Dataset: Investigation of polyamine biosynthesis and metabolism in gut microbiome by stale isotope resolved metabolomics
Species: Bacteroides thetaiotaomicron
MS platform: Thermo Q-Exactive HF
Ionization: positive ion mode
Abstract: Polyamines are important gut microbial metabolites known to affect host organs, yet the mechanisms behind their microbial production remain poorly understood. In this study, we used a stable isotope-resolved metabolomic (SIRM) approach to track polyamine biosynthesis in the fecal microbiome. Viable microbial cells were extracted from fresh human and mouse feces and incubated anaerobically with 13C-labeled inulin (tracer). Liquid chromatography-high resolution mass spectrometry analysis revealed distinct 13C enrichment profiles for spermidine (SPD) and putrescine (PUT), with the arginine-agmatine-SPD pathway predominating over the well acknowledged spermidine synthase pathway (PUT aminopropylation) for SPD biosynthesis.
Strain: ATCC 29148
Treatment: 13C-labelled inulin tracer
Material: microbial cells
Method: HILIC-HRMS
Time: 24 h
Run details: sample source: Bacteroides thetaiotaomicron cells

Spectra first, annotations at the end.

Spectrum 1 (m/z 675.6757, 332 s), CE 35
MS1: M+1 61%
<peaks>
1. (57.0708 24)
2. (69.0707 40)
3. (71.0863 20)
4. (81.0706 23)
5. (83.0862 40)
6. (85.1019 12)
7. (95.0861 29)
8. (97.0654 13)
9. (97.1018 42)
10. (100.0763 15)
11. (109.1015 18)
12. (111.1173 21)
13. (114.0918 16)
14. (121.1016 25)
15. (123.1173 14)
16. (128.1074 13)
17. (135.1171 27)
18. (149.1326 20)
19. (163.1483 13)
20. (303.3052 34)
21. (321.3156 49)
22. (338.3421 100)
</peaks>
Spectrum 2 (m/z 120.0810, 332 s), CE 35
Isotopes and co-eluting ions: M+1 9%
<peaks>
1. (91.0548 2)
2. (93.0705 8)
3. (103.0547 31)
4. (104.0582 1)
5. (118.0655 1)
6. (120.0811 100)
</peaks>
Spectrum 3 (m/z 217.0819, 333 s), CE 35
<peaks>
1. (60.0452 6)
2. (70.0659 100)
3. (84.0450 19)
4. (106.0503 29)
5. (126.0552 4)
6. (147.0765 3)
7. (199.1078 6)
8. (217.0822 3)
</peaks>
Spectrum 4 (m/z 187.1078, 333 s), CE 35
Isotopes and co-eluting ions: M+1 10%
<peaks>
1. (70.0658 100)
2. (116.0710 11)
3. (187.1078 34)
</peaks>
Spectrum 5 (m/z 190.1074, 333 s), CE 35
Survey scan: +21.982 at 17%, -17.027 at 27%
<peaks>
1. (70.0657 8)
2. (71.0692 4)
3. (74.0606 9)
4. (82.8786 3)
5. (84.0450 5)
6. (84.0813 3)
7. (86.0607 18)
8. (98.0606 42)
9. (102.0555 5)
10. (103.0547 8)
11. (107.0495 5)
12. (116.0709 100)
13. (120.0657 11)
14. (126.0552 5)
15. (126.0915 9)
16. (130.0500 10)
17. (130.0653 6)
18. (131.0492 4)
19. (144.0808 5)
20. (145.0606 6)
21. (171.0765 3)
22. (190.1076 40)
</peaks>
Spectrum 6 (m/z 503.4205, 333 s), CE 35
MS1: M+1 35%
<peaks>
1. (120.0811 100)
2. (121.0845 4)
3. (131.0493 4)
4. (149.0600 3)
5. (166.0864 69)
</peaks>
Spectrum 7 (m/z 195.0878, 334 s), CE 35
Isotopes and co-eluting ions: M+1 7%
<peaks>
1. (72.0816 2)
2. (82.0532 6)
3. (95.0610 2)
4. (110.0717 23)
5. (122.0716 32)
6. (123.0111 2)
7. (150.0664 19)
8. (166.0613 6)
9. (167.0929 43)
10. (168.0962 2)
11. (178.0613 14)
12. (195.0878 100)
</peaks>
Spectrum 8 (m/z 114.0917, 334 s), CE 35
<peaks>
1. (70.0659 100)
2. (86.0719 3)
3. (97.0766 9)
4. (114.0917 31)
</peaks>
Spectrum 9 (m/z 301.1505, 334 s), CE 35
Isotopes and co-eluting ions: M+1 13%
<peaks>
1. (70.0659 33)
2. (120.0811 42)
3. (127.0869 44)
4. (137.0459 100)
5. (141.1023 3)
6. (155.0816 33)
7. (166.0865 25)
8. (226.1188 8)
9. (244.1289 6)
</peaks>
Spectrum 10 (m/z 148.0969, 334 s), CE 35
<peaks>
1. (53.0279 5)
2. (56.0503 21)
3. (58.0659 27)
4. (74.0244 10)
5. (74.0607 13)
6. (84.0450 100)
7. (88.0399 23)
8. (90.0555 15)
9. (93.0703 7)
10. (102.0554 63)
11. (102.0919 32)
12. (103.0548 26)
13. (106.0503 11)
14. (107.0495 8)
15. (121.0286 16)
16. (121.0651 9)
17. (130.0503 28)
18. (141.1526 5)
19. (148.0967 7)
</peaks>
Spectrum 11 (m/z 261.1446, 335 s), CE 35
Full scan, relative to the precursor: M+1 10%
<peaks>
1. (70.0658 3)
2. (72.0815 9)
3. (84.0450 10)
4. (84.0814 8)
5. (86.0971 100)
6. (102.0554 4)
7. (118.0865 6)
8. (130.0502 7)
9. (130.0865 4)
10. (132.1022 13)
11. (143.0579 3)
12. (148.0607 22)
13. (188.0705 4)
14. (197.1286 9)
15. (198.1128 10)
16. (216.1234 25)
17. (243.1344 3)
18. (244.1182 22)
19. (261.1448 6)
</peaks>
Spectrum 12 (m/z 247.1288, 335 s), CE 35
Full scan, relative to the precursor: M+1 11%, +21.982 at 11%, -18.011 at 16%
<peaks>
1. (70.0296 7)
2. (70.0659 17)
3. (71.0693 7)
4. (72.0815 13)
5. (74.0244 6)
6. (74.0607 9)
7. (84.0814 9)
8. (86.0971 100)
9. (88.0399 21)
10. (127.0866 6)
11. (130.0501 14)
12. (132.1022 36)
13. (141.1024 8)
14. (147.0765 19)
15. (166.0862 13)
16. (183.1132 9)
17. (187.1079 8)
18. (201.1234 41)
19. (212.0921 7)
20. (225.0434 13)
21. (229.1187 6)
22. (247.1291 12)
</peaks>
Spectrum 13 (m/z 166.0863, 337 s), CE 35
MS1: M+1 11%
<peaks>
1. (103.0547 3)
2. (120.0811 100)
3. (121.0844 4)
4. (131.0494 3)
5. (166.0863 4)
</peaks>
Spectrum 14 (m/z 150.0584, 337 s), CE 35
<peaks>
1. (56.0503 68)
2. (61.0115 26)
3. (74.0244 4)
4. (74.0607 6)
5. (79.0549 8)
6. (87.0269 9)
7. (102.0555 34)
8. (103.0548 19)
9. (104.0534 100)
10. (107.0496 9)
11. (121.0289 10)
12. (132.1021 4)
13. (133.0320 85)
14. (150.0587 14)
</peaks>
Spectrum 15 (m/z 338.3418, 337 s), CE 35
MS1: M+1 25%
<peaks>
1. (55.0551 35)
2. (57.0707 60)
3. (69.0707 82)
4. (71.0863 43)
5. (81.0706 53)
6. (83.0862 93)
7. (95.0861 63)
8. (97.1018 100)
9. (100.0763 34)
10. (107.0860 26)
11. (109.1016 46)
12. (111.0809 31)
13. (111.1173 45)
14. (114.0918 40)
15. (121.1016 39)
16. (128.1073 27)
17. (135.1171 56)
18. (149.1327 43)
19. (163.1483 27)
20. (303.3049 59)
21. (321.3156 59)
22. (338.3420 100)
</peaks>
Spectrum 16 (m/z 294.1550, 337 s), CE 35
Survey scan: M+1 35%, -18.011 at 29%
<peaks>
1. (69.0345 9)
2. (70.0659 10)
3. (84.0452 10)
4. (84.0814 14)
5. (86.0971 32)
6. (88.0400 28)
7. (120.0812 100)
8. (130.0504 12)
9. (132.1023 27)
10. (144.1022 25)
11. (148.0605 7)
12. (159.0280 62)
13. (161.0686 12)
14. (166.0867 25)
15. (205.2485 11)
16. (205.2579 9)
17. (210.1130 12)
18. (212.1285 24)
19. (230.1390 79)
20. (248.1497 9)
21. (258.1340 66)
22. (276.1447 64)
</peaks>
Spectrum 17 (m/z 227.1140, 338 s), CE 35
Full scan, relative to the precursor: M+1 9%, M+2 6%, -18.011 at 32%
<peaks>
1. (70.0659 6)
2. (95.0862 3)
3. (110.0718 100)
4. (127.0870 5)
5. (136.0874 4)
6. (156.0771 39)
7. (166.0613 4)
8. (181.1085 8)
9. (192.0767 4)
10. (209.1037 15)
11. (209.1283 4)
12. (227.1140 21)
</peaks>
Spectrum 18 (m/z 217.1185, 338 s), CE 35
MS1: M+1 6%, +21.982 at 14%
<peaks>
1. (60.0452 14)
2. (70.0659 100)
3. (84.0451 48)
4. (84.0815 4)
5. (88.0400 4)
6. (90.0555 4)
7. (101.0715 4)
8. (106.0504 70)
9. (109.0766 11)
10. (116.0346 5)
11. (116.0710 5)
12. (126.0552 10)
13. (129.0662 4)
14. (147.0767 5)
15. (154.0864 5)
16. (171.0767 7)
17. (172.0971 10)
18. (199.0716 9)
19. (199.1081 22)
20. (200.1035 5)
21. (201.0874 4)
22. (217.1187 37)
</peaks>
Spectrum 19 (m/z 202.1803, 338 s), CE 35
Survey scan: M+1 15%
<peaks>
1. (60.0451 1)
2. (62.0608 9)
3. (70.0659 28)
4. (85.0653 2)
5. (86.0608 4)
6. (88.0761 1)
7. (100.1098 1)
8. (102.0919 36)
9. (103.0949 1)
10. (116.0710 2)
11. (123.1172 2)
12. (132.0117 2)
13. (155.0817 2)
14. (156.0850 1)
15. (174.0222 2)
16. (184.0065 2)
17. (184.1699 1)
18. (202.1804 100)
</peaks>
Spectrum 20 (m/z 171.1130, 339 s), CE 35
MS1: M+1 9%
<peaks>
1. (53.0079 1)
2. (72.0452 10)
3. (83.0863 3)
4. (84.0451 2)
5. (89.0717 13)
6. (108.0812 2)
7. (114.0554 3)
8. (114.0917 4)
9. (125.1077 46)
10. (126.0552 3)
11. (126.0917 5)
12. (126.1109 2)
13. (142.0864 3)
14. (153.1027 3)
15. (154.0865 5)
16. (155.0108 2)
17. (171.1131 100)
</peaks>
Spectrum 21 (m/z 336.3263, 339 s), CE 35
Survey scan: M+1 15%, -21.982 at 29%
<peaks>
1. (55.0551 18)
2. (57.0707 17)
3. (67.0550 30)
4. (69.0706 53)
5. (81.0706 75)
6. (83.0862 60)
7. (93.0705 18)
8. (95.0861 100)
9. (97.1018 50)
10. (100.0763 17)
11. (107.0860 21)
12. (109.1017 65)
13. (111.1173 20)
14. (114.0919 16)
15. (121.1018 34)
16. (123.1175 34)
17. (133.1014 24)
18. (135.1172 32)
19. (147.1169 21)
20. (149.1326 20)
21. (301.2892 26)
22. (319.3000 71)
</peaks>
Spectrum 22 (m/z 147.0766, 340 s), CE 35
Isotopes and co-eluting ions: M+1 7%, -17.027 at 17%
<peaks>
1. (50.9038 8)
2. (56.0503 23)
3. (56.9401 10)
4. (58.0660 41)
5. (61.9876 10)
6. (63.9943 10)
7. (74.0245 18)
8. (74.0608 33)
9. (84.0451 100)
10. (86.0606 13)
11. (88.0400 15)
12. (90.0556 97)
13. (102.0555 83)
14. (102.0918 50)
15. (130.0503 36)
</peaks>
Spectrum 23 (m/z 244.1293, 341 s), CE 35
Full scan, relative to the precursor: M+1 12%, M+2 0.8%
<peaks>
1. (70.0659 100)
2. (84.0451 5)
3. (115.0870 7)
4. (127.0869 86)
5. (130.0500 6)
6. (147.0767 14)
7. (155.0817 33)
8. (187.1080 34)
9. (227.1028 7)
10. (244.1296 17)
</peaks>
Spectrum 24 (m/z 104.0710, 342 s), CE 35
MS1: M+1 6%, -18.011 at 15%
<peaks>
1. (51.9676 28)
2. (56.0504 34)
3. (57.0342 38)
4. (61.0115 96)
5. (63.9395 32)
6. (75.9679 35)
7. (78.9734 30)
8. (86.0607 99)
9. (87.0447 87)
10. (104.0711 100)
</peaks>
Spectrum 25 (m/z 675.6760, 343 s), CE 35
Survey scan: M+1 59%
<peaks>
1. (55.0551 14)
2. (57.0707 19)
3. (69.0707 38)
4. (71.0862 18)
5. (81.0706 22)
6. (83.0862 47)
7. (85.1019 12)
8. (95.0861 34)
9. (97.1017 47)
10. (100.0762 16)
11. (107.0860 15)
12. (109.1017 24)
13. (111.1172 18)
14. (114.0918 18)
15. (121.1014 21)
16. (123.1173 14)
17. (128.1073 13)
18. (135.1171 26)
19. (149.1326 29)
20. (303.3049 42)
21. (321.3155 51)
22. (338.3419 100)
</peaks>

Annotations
1 (675.6757): Composition C44H87N2O2+; not identified further. Class: Fatty Acyls.
Peaks: 338.3421: C22H44NO+ | 321.3156: C22H41O+ | 303.3052: C22H39+ | 163.1483: C12H19+ | 149.1326: C11H17+ | 135.1171: C10H15+ | 128.1074: C7H14NO+ | 123.1173: C9H15+ | 121.1016: C9H13+ | 114.0918: C6H12NO+ | 111.1173: C8H15+ | 109.1015: C8H13+ | 100.0763: C5H10NO+ | 97.1018: C7H13+ | 97.0654: C6H9O+ | 95.0861: C7H11+ | 85.1019: C6H13+ | 83.0862: C6H11+ | 81.0706: C6H9+ | 71.0863: C5H11+ | 69.0707: C5H9+ | 57.0708: C4H9+
2 (120.0810): Composition C8H10N+; not identified further. Possibly formed in the source.
Peaks: 120.0811: precursor | 103.0547: C8H7+ | 93.0705: C7H9+ | 91.0548: C7H7+
3 (217.0819): Composition C8H13N2O5+; not identified further. Class: Carboxylic acids and derivatives.
Structure candidates for C8H12N2O5 [M+H]+, most likely first: O=C1CCC(C(=O)NC(CO)C(=O)O)N1: 0.41 | none of these: 0.59
Peaks: 217.0822: precursor | 106.0503: C3H8NO3+ | 84.0450: C4H6NO+ | 70.0659: C4H8N+ | 60.0452: C2H6NO+
4 (187.1078): Composition C8H15N2O3+; not identified further. Class: Carboxylic acids and derivatives. Possibly formed in the source.
Peaks: 187.1078: precursor | 116.0710: C5H10NO2+ | 70.0658: C4H8N+
5 (190.1074): Composition C8H16NO4+; not identified further. Estimated probability 1.00.
Peaks: 190.1076: precursor | 130.0500: C5H8NO3+ | 126.0915: C7H12NO+ | 126.0552: C6H8NO2+ | 120.0657: C4H10NO3+ | 116.0709: C5H10NO2+ | 107.0495: C7H7O+ | 102.0555: C4H8NO2+ | 98.0606: C5H8NO+ | 86.0607: C4H8NO+ | 84.0450: C4H6NO+ | 74.0606: C3H8NO+ | 70.0657: C4H8N+
6 (503.4205): Ion C31H55N2O3+, likely [M+NH4]+ of C31H51NO3; structure open. Estimated probability 0.93.
Peaks: 166.0864: C9H12NO2+ | 120.0811: C8H10N+
7 (195.0878): Composition C8H11N4O2+; not identified further. Class: Carboxylic acids and derivatives.
Peaks: 195.0878: precursor | 178.0613: C8H8N3O2+ | 167.0929: C7H11N4O+ | 166.0613: C7H8N3O2+ | 150.0664: C7H8N3O+ | 122.0716: C6H8N3+ | 110.0717: C5H8N3+ | 95.0610: C5H7N2+
8 (114.0917): Composition C6H12NO+; not identified further.
Structure candidates for C6H11NO [M+H]+, most likely first: 2,4,5-trimethyl-2,5-dihydro-1,3-oxazole, CC1=NC(C)OC1C: 0.30 | none of these: 0.70
Peaks: 114.0917: precursor | 70.0659: C4H8N+
9 (301.1505): Composition C12H21N4O5+; not identified further.
Peaks: 226.1188: C10H16N3O3+ | 166.0865: C9H12NO2+ | 155.0816: C7H11N2O2+ | 127.0869: C6H11N2O+ | 120.0811: C8H10N+ | 70.0659: C4H8N+
10 (148.0969): Composition C6H14NO3+; not identified further. Class: Carboxylic acids and derivatives.
Peaks: 148.0967: precursor | 106.0503: C3H8NO3+ | 102.0919: C5H12NO+ | 102.0554: C4H8NO2+ | 90.0555: C3H8NO2+ | 88.0399: C3H6NO2+ | 84.0450: C4H6NO+ | 74.0607: C3H8NO+ | 74.0244: C2H4NO2+ | 58.0659: C3H8N+ | 56.0503: C3H6N+
11 (261.1446): Composition C11H21N2O5+; not identified further.
Peaks: 261.1448: precursor | 244.1182: C11H18NO5+ | 216.1234: C10H18NO4+ | 198.1128: C10H16NO3+ | 197.1286: C10H17N2O2+ | 148.0607: C5H10NO4+ | 132.1022: C6H14NO2+ | 130.0865: C6H12NO2+ | 130.0502: C5H8NO3+ | 118.0865: C5H12NO2+ | 86.0971: C5H12N+ | 84.0814: C5H10N+ | 84.0450: C4H6NO+ | 72.0815: C4H10N+
12 (247.1288): Ion C10H19N2O5+, likely [M+H]+ of C10H18N2O5; structure open. Estimated probability 0.93.
Structure candidates for C10H18N2O5 [M+H]+, most likely first: Asp-Ile, CCC(C)C(NC(=O)C(N)CC(=O)O)C(=O)O: 0.24 | aspartylleucine, CC(C)CC(NC(=O)C(N)CC(=O)O)C(=O)O: 0.12 | none of these: 0.64
Peaks: 247.1291: precursor | 229.1187: C10H17N2O4+ | 212.0921: C10H14NO4+ | 201.1234: C9H17N2O3+ | 187.1079: C8H15N2O3+ | 183.1132: C9H15N2O2+ | 166.0862: C9H12NO2+ | 147.0765: C5H11N2O3+ | 141.1024: C7H13N2O+ | 132.1022: C6H14NO2+ | 130.0501: C5H8NO3+ | 127.0866: C6H11N2O+ | 88.0399: C3H6NO2+ | 86.0971: C5H12N+ | 84.0814: C5H10N+ | 74.0607: C3H8NO+ | 74.0244: C2H4NO2+ | 72.0815: C4H10N+ | 70.0659: C4H8N+ | 70.0296: C3H4NO+
13 (166.0863): Composition C9H12NO2+; not identified further. Class: Carboxylic acids and derivatives. Possibly formed in the source.
Peaks: 166.0863: precursor | 120.0811: C8H10N+
14 (150.0584): Neutral formula C5H11NO2S ([M+H]+); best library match Methionine, SMILES C(CSC)C(N)C(=O)O.
Peaks: 150.0587: precursor | 133.0320: C5H9O2S+ | 104.0534: C4H10NS+ | 102.0555: C4H8NO2+ | 87.0269: C4H7S+ | 74.0607: C3H8NO+ | 74.0244: C2H4NO2+ | 61.0115: C2H5S+ | 56.0503: C3H6N+
15 (338.3418): Composition C22H44NO+; not identified further.
Peaks: 338.3420: precursor | 321.3156: C22H41O+ | 303.3049: C22H39+ | 163.1483: C12H19+ | 149.1327: C11H17+ | 135.1171: C10H15+ | 128.1073: C7H14NO+ | 121.1016: C9H13+ | 114.0918: C6H12NO+ | 111.1173: C8H15+ | 111.0809: C7H11O+ | 109.1016: C8H13+ | 107.0860: C8H11+ | 100.0763: C5H10NO+ | 97.1018: C7H13+ | 95.0861: C7H11+ | 83.0862: C6H11+ | 81.0706: C6H9+ | 71.0863: C5H11+ | 69.0707: C5H9+ | 57.0707: C4H9+ | 55.0551: C4H7+
16 (294.1550): Not annotated.
17 (227.1140): Ion C9H15N4O3+, likely [M+H]+ of C9H14N4O3; structure open.
Structure candidates for C9H14N4O3 [M+H]+, most likely first: Alanylhistidine, CC(N)C(=O)NC(Cc1cnc[nH]1)C(=O)O: 0.26 | CC(NC(=O)C(N)Cc1cnc[nH]1)C(=O)O: 0.04 | Carnosine, NCCC(=O)NC(Cc1cnc[nH]1)C(=O)O: 0.03 | none of these: 0.67
Peaks: 227.1140: precursor | 209.1037: C9H13N4O2+ | 181.1085: C8H13N4O+ | 156.0771: C6H10N3O2+ | 127.0870: C6H11N2O+ | 110.0718: C5H8N3+ | 70.0659: C4H8N+
18 (217.1185): Composition C9H17N2O4+; not identified further. Class: Carboxylic acids and derivatives. Estimated probability 1.00.
Peaks: 217.1187: precursor | 201.0874: C8H13N2O4+ | 199.1081: C9H15N2O3+ | 172.0971: C8H14NO3+ | 171.0767: C7H11N2O3+ | 154.0864: C8H12NO2+ | 147.0767: C5H11N2O3+ | 126.0552: C6H8NO2+ | 116.0710: C5H10NO2+ | 116.0346: C4H6NO3+ | 109.0766: C6H9N2+ | 106.0504: C3H8NO3+ | 101.0715: C4H9N2O+ | 90.0555: C3H8NO2+ | 84.0451: C4H6NO+ | 70.0659: C4H8N+ | 60.0452: C2H6NO+
19 (202.1803): Ion C11H24NO2+, likely [M+H]+ of C11H23NO2; structure open.
Structure candidates for C11H23NO2 [M+H]+, most likely first: 4-Hydroxy-1-(2-hydroxyethyl)-2,2,6,6-tetramethylpiperidine, CC1(C)CC(O)CC(C)(C)N1CCO: 0.49 | 1-hydroxy-2,2,6-trimethyl-6-propylpiperidin-4-ol, CCCC1(C)CC(O)CC(C)(C)N1O: 0.08 | 1-(2-hydroxyethyl)-2,2,5,5-tetramethylpiperidin-4-ol, CC1(C)CN(CCO)C(C)(C)CC1O: 0.08 | 1-(2-hydroxyethyl)-2,2,5,6-tetramethylpiperidin-4-ol, CC1C(O)CC(C)(C)N(CCO)C1C: 0.05 | 1-(1-hydroxyethyl)-2,2,6,6-tetramethylpiperidin-4-ol, CC(O)N1C(C)(C)CC(O)CC1(C)C: 0.04 | none of these: 0.26
Peaks: 202.1804: precursor | 123.1172: C9H15+ | 116.0710: C5H10NO2+ | 102.0919: C5H12NO+ | 86.0608: C4H8NO+ | 85.0653: C5H9O+ | 70.0659: C4H8N+ | 62.0608: C2H8NO+
20 (171.1130): Composition C8H15N2O2+; not identified further.
Peaks: 171.1131: precursor | 154.0865: C8H12NO2+ | 153.1027: C8H13N2O+ | 142.0864: C7H12NO2+ | 126.0917: C7H12NO+ | 126.0552: C6H8NO2+ | 125.1077: C7H13N2+ | 114.0917: C6H12NO+ | 114.0554: C5H8NO2+ | 108.0812: C7H10N+ | 89.0717: C3H9N2O+ | 83.0863: C6H11+ | 72.0452: C3H6NO+
21 (336.3263): Ion C22H42NO+, likely [M+H]+ of C22H41NO; structure open.
Peaks: 319.3000: C22H39O+ | 301.2892: C22H37+ | 149.1326: C11H17+ | 147.1169: C11H15+ | 135.1172: C10H15+ | 133.1014: C10H13+ | 123.1175: C9H15+ | 121.1018: C9H13+ | 114.0919: C6H12NO+ | 111.1173: C8H15+ | 109.1017: C8H13+ | 107.0860: C8H11+ | 100.0763: C5H10NO+ | 97.1018: C7H13+ | 95.0861: C7H11+ | 93.0705: C7H9+ | 83.0862: C6H11+ | 81.0706: C6H9+ | 69.0706: C5H9+ | 67.0550: C5H7+ | 57.0707: C4H9+ | 55.0551: C4H7+
22 (147.0766): Composition C5H11N2O3+; not identified further. Possibly formed in the source. Estimated probability 1.00.
Peaks: 130.0503: C5H8NO3+ | 102.0555: C4H8NO2+ | 90.0556: C3H8NO2+ | 88.0400: C3H6NO2+ | 86.0606: C4H8NO+ | 84.0451: C4H6NO+ | 74.0608: C3H8NO+ | 74.0245: C2H4NO2+ | 58.0660: C3H8N+ | 56.0503: C3H6N+
23 (244.1293): Ion C10H18N3O4+, likely [M+H]+ of C10H17N3O4; structure open. Class: Polypeptides.
Structure candidates for C10H17N3O4 [M+H]+, most likely first: Gly-Pro-Ala, CC(NC(=O)C1CCCN1C(=O)CN)C(=O)O: 0.47 | none of these: 0.53
Peaks: 244.1296: precursor | 227.1028: C10H15N2O4+ | 187.1080: C8H15N2O3+ | 155.0817: C7H11N2O2+ | 147.0767: C5H11N2O3+ | 130.0500: C5H8NO3+ | 127.0869: C6H11N2O+ | 115.0870: C5H11N2O+ | 84.0451: C4H6NO+ | 70.0659: C4H8N+
24 (104.0710): Composition C4H10NO2+; not identified further. Possibly formed in the source. Estimated probability 1.00.
Peaks: 104.0711: precursor | 87.0447: C4H7O2+ | 86.0607: C4H8NO+ | 57.0342: C3H5O+ | 56.0504: C3H6N+
25 (675.6760): Composition C44H87N2O2+; not identified further. Estimated probability 0.99.
Peaks: 338.3419: C22H44NO+ | 321.3155: C22H41O+ | 303.3049: C22H39+ | 149.1326: C11H17+ | 135.1171: C10H15+ | 128.1073: C7H14NO+ | 123.1173: C9H15+ | 121.1014: C9H13+ | 114.0918: C6H12NO+ | 111.1172: C8H15+ | 109.1017: C8H13+ | 107.0860: C8H11+ | 100.0762: C5H10NO+ | 97.1017: C7H13+ | 95.0861: C7H11+ | 85.1019: C6H13+ | 83.0862: C6H11+ | 81.0706: C6H9+ | 71.0862: C5H11+ | 69.0707: C5H9+ | 57.0707: C4H9+ | 55.0551: C4H7+
